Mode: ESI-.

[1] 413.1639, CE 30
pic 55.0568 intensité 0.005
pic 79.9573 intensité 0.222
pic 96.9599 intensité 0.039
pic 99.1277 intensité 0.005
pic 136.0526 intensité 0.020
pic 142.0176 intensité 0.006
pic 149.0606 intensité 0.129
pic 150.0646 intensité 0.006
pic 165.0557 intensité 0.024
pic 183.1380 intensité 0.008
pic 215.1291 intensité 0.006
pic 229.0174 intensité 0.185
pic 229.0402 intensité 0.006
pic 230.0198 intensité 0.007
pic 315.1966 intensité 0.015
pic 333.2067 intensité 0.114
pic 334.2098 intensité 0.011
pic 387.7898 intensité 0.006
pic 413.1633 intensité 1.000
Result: C20H29O7S-; most likely C20H30O7S as [M-H]-. No structure assigned. It comes off at 12.0 min.
Peaks: 413.1633: precursor; 333.2067: C20H29O4- (SO3 lost); 315.1966: C20H27O3- (H2O4S lost); 229.0174: C9H9O5S-; 165.0557: C9H9O3-; 149.0606: C9H9O2-; 96.9599: HO4S-

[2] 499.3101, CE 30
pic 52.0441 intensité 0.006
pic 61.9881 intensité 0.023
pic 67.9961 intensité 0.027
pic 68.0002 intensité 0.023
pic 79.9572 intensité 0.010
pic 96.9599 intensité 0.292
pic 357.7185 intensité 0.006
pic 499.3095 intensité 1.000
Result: C27H47O6S-; most likely C27H48O6S as [M-H]-. No structure assigned. Likely class: Steroids and steroid derivatives. It comes off at 12.1 min.
Peaks: 499.3095: precursor; 96.9599: HO4S-
Possible structures for C27H48O6S [M-H]- (probability): CC(C)CCCC(C)C1CCC2C3CC(O)C4(O)CC(OS(=O)(=O)O)CCC4(C)C3CCC12C, p=24%; CC(CCC(O)(OS(=O)(=O)O)C(C)C)C1CCC2C3C(O)CC4CCCCC4(C)C3CCC12C, p=8%; CC(C)C(CCC(C)C1CCC2C3C(O)CC4CC(O)CCC4(C)C3CCC12C)OS(=O)(=O)O, p=8%; CCC1C(O)C2C3CCC(C(C)CCC(C)OS(=O)(=O)O)C3(C)CCC2C2(C)CCC(O)CC12, p=4%; other, p=56%

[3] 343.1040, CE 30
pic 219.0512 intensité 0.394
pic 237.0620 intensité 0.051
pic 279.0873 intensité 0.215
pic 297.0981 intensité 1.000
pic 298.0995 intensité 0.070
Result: Level 4: C15H19O9-. It comes off at 12.1 min.
Peaks: 297.0981: C14H17O7- (CH2O2 lost); 279.0873: C14H15O6- (CH2O2 + H2O lost); 237.0620: C8H13O8-; 219.0512: C8H11O7-

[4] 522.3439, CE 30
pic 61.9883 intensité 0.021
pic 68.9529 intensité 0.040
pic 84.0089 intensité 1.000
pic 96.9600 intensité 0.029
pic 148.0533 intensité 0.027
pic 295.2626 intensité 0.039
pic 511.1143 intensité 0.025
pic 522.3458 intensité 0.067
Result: No confident match or formula. It comes off at 12.1 min.

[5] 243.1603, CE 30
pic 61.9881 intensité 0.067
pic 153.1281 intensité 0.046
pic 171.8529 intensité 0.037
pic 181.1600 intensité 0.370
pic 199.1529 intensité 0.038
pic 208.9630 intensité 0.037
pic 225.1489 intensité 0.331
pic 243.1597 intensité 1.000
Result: The ion is C13H23O4-. It comes off at 12.1 min.
Peaks: 243.1597: precursor; 225.1489: C13H21O3- (H2O lost); 181.1600: C12H21O- (CH2O3 lost); 153.1281: C10H17O- (C3H6O3 lost)

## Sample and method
Mass spectrometer: Thermo Scientific Q Exactive Plus
MassIVE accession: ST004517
